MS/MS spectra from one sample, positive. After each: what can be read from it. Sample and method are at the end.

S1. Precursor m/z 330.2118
86.0969 [112]
87.0452 [32]
89.0603 [587] C4H9O2+
99.0455 [53]
101.0601 [999] C5H9O2+
102.0565 [77]
102.0644 [58]
105.0345 [32]
106.0503 [142]
107.0715 [49]
123.0455 [85]
133.0860 [256] C6H13O3+
145.0858 [371] C7H13O3+
149.0598 [385] C9H9O2+
151.0395 [130] C8H7O3+
151.0967 [119] C6H15O4+
163.0965 [147] C7H15O4+
173.0926 [145]
179.0363 [76]
195.1250 [82]
197.1315 [127]
201.0903 [72]
207.1257 [118]
303.0858 [97]
313.1853 [585] C13H29O8+ loss of NH3
314.1897 [113]
What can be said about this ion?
Likely formula C13H28O8 ([M+NH4]+, ion C13H32NO8+). Likely class: Glycerolipids. Estimated probability 0.94. Retention 1.3 min.
Possible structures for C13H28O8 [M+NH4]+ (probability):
- OCCOCCOCCOCC(O)COCCOCCO (in silico): 7%
- OCCOCCOCCOCCOCC(O)COCCO (in silico): 4%
- pentaerythritol ethoxylate (3/4 EO/OH), OCCOCC(COCCO)(COCCO)COCCO: 3%
- other: 86%

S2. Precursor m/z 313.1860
85.0289 [77] C4H5O2+
87.0445 [68] C4H7O2+
89.0602 [999] C4H9O2+
90.0635 [51]
95.0497 [37]
97.0289 [34]
99.0444 [56] C5H7O2+
101.0601 [203] C5H9O2+
103.0404 [31]
105.0338 [59] C7H5O+
107.0706 [47] C4H11O3+
111.0444 [33]
125.0600 [38]
133.0860 [805] C6H13O3+
134.0895 [48]
145.0859 [217] C7H13O3+
149.0597 [446] C9H9O2+
151.0389 [591] C8H7O3+
151.0966 [74] C6H15O4+
152.0426 [53]
153.0548 [33]
163.0970 [38]
169.0494 [35]
177.1117 [33]
189.1124 [41]
207.1255 [32]
283.1753 [90] C12H27O7+ loss of CH2O
Best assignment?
Likely formula C13H28O8 ([M+H]+, ion C13H29O8+). Likely class: Glycerolipids. Estimated probability 0.96. Retention 1.6 min.

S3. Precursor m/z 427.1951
85.0290 [292] C4H5O2+
104.1073 [138]
119.0858 [153] C9H11+
123.0444 [138] C7H7O2+
123.0820 [108]
135.0804 [252]
137.0979 [107]
139.0391 [391] C7H7O3+
157.1032 [121]
159.0824 [125]
159.1189 [123]
161.0966 [185] C11H13O+
165.0913 [161] C10H13O2+
175.0753 [292] C11H11O2+
175.1116 [143] C12H15O+
184.0733 [178] C9H12O4+•
187.1118 [221] C13H15O+
199.1142 [107]
201.1275 [214] C14H17O+
203.1063 [342] C13H15O2+
211.1146 [116]
217.1219 [142] C14H17O2+
223.0970 [143] C12H15O4+
229.1226 [178] C15H17O2+
247.1327 [552] C15H19O3+
265.1433 [999] C15H21O4+
266.1477 [194]
287.0552 [162]
Identity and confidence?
Likely formula C21H30O9 ([M+H]+, ion C21H31O9+). Estimated probability 0.93. Retention 1.6 min.

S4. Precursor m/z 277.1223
79.0553 [31]
86.0969 [181]
95.0496 [87] C6H7O+
97.0661 [33]
99.0444 [65] C5H7O2+
101.0609 [34]
107.0495 [280] C7H7O+
107.0867 [32]
109.0655 [46] C7H9O+
110.0716 [125]
123.0456 [40]
123.0819 [46]
125.0612 [30]
128.0637 [32]
129.0699 [203] C10H9+
135.0441 [999] C8H7O2+
136.0474 [104]
141.0696 [111] C11H9+
142.0777 [865] C11H10+•
143.0858 [132] C11H11+
143.1197 [55]
149.0250 [63]
157.0649 [123] C11H9O+
158.0723 [79]
165.0932 [41]
188.0703 [49]
249.0947 [41]
277.1238 [521] C19H17O2+ (precursor)
What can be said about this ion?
The ion is best explained as C19H17O2+. Retention 1.7 min.

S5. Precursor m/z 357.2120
87.0446 [105] C4H7O2+
89.0602 [999] C4H9O2+
90.0635 [54]
101.0601 [382] C5H9O2+
107.0706 [46] C4H11O3+
133.0860 [575] C6H13O3+
134.0892 [45]
145.0859 [284] C7H13O3+
151.0965 [81] C6H15O4+
163.0964 [48] C7H15O4+
177.1120 [64] C8H17O4+
189.1124 [33]
195.1228 [63] C8H19O5+
207.1226 [58] C9H19O5+
Best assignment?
Composition C15H33O9+; not identified further. Likely class: Glycerolipids. Estimated probability 1.00. Retention 1.7 min.

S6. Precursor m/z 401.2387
85.0291 [37]
86.0970 [49]
87.0446 [132] C4H7O2+
89.0603 [999] C4H9O2+
90.0636 [48]
101.0601 [181] C5H9O2+
103.0394 [54] C4H7O3+
123.0444 [57] C7H7O2+
133.0860 [827] C6H13O3+
134.0894 [67]
145.0860 [148] C7H13O3+
167.0703 [54] C9H11O3+
177.1123 [146] C8H17O4+
189.1120 [51] C9H17O4+
195.1227 [63] C8H19O5+
200.1026 [34]
205.0858 [42] C12H13O3+
251.1488 [30]
315.0857 [67]
330.1095 [92]
383.1502 [64]
Identity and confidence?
Likely formula C17H36O10 ([M+H]+, ion C17H37O10+). Estimated probability 0.95. Retention 2.0 min.
Possible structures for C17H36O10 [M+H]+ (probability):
- OCCOCCOCCOCCOCC(O)COCCOCCOCCO (in silico): 8%
- OCCOCCOCCOCCOCC(CO)OCCOCCOCCO (in silico): 3%
- other: 89%

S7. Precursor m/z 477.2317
85.0290 [105] C4H5O2+
89.0604 [32]
97.0289 [62] C5H5O2+
99.0444 [17]
107.0495 [268] C7H7O+
108.0538 [15]
115.0393 [40] C5H7O3+
123.1184 [18]
127.0392 [46] C6H7O3+
133.0497 [34] C5H9O4+
133.0859 [23]
137.0594 [17]
145.0494 [40] C6H9O4+
149.0595 [28] C9H9O2+
149.0961 [131] C10H13O+
151.0391 [59]
173.0597 [35] C11H9O2+
173.0984 [16]
181.0498 [23]
197.0990 [14]
203.0732 [15]
215.1064 [27] C14H15O2+
216.1236 [47]
233.1166 [17] C14H17O3+
244.1212 [15]
275.1323 [19]
447.3555 [14]
477.2304 [999] C22H37O11+ (precursor)
What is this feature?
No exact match. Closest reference: 4-(4-Hydroxyphenyl)-2-butanyl 6-O-[(4xi)-alpha-L-threo-pentofuranosyl]-beta-D-glucopyranoside, CC(CCc1ccc(O)cc1)OC1OC(COC2OC(CO)C(O)C2O)C(O)C(O)C1O ([M+NH4]+ 478.2283), shifted by -0.9952 (+CH -N). Ion formula C22H37O11+. The formula is firmer than the structure. Retention 2.1 min.

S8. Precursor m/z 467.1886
124.0396 [10]
137.0612 [7]
139.0391 [5] C7H7O3+
181.0496 [5] C9H9O4+
183.0677 [6]
184.0735 [7] C9H12O4+•
287.1251 [9] C15H20NaO4+
449.1778 [33] C21H30NaO9+ loss of H2O
450.1808 [10]
467.1888 [999] C21H32NaO10+ (precursor)
Best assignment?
Likely formula C21H32O10 ([M+Na]+, ion C21H32NaO10+). Estimated probability 0.97. Retention 2.2 min.

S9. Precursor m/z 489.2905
87.0446 [100] C4H7O2+
89.0603 [999] C4H9O2+
90.0635 [53]
101.0601 [154] C5H9O2+
133.0860 [796] C6H13O3+
134.0894 [60]
145.0859 [144] C7H13O3+
177.1121 [137] C8H17O4+
189.1122 [41] C9H17O4+
195.1225 [31]
247.1328 [41] C15H19O3+
265.1432 [210] C15H21O4+
Best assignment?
Composition C21H45O12+; not identified further. Estimated probability 0.97. Retention 2.2 min.

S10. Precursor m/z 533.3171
87.0446 [115] C4H7O2+
89.0602 [999] C4H9O2+
90.0635 [49]
101.0601 [144] C5H9O2+
133.0860 [790] C6H13O3+
134.0894 [59]
137.0597 [149] C8H9O2+
145.0859 [139] C7H13O3+
161.0597 [60] C10H9O2+
177.1121 [164] C8H17O4+
181.0495 [33]
189.1120 [42] C9H17O4+
193.0856 [30]
195.1227 [34]
271.0961 [56] C16H15O4+
What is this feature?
Composition C23H49O13+; not identified further. Estimated probability 0.94. Retention 2.3 min.

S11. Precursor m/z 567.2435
149.0961 [66] C10H13O+
155.0704 [39]
181.0495 [999] C9H9O4+
182.0530 [105]
184.0735 [63]
189.1274 [37]
199.0600 [77] C9H11O5+
207.1379 [91] C13H19O2+
325.0915 [42] C15H17O8+
343.1017 [40]
Annotation?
Best ion formula, uncertain: C28H39O12+. Estimated probability 0.83. Retention 3.0 min.

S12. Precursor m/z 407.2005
81.0705 [48] C6H9+
83.0498 [47] C5H7O+
85.0653 [46] C5H9O+
93.0703 [48] C7H9+
95.0495 [69] C6H7O+
95.0860 [61] C7H11+
97.0652 [54] C6H9O+
99.0445 [114] C5H7O2+
107.0859 [74] C8H11+
109.0651 [80] C7H9O+
111.0808 [45] C7H11O+
119.0859 [43] C9H11+
121.0650 [46] C8H9O+
121.1013 [49] C9H13+
123.0807 [85]
125.0963 [114]
127.0755 [52] C7H11O2+
135.0805 [68]
137.0962 [40] C9H13O+
149.0961 [59] C10H13O+
151.0754 [42] C9H11O2+
153.0912 [47] C9H13O2+
163.1115 [47] C11H15O+
165.0911 [57] C10H13O2+
251.1250 [76]
389.1916 [83] C29H25O+ loss of H2O
391.2083 [43]
407.2025 [999] C29H27O2+ (precursor)
Which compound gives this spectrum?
Precursor ion composition C29H27O2+; no structure assigned. Retention 3.1 min.

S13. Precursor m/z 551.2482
107.0859 [44] C8H11+
133.1012 [241] C10H13+
137.0961 [138] C9H13O+
155.0702 [41] C8H11O3+
181.0495 [999] C9H9O4+
182.0529 [114]
191.1430 [122] C13H19O+
199.0600 [80] C9H11O5+
325.0901 [42]
343.1020 [41] C15H19O9+
Identity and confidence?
Likely formula C28H38O11 ([M+H]+, ion C28H39O11+). Likely class: Tannins. Estimated probability 0.95. Retention 3.3 min.
Possible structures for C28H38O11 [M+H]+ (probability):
- COc1cc(C(=O)OCC2OC(OC(C)C=CC3C(C)=CC(=O)CC3(C)C)C(O)C(O)C2O)cc(OC)c1O (in silico): 22%
- other: 78%

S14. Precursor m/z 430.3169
81.0705 [368] C6H9+
85.0653 [231] C5H9O+
93.0703 [322] C7H9+
95.0497 [222] C6H7O+
95.0860 [380] C7H11+
97.0652 [276] C6H9O+
97.1016 [250] C7H13+
99.0444 [361] C5H7O2+
107.0859 [465] C8H11+
109.0651 [272] C7H9O+
109.1016 [293] C8H13+
119.0859 [246] C9H11+
121.1013 [317] C9H13+
123.0807 [274]
125.0962 [999]
127.0753 [193] C7H11O2+
127.1119 [278] C8H15O+
133.1011 [305] C10H13+
135.0804 [195]
149.0961 [241] C10H13O+
151.1118 [259] C10H15O+
155.1066 [203] C9H15O2+
163.1118 [233] C11H15O+
221.1537 [199] C14H21O2+
298.2736 [343] C18H36NO2+
359.2579 [242] C23H35O3+ loss of H9NO3
377.2691 [431] C23H37O4+ loss of 2 H2O + NH3
395.2826 [443]
Annotation?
Composition C23H44NO6+; not identified further. Estimated probability 0.97. Retention 4.3 min.

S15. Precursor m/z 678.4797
85.1017 [176] C6H13+
87.0446 [138] C4H7O2+
89.0602 [999] C4H9O2+
95.0860 [32]
97.1017 [32]
107.0858 [35]
117.0913 [47]
121.0650 [86] C8H9O+
131.0705 [49] C6H11O3+
133.0860 [649] C6H13O3+
135.0805 [32]
147.0804 [51] C10H11O+
149.0961 [42] C10H13O+
163.1118 [32] C11H15O+
165.0910 [49] C10H13O2+
175.0963 [32] C8H15O4+
177.1122 [222] C8H17O4+
184.0733 [111]
221.1376 [37] C10H21O5+
247.2055 [98] C17H27O+
257.2474 [58]
291.2317 [131] C19H31O2+
301.2735 [43]
583.4412 [171]
600.4678 [157]
661.4506 [35] C35H65O11+ loss of NH3
Best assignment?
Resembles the [M+NH4]+ spectrum of Nonoxynol-9 (CCCCCCCCCc1ccc(OCCOCCOCCOCCOCCOCCOCCOCCOCCO)cc1, m/z 634.4525); the precursor differs by +C2H4O. That gives C35H64O11 ([M+NH4]+). The formula is firmer than the structure. Retention 5.4 min.

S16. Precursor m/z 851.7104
79.0548 [23] C6H7+
81.0705 [99] C6H9+
83.0861 [47] C6H11+
85.1017 [25] C6H13+
93.0704 [31] C7H9+
95.0860 [94] C7H11+
97.1018 [30] C7H13+
107.0857 [23] C8H11+
109.1014 [49] C8H13+
117.0926 [13]
121.1013 [42] C9H13+
123.1170 [34] C9H15+
135.1169 [33] C10H15+
137.1338 [12]
149.1345 [14]
549.4879 [40] C35H65O4+
550.4993 [15]
571.4675 [43]
572.4824 [17]
573.4885 [46] C37H65O4+
574.5002 [18]
575.5020 [49]
576.5175 [16]
595.4689 [75] C37H64NaO4+
596.4714 [31]
597.4858 [72]
598.4880 [34]
851.7090 [999] C53H96NaO6+ (precursor)
Which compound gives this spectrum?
Likely formula C53H96O6 ([M+Na]+, ion C53H96NaO6+). Likely class: Glycerolipids. Estimated probability 0.96. Retention 7.6 min.

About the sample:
Listed for the study as a whole: Homo sapiens, environmental samples
Mass spectrometer: Orbitrap (Q-Exactive)
Preparation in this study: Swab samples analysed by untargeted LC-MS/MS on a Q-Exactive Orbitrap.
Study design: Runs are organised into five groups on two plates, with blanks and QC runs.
Material: swab
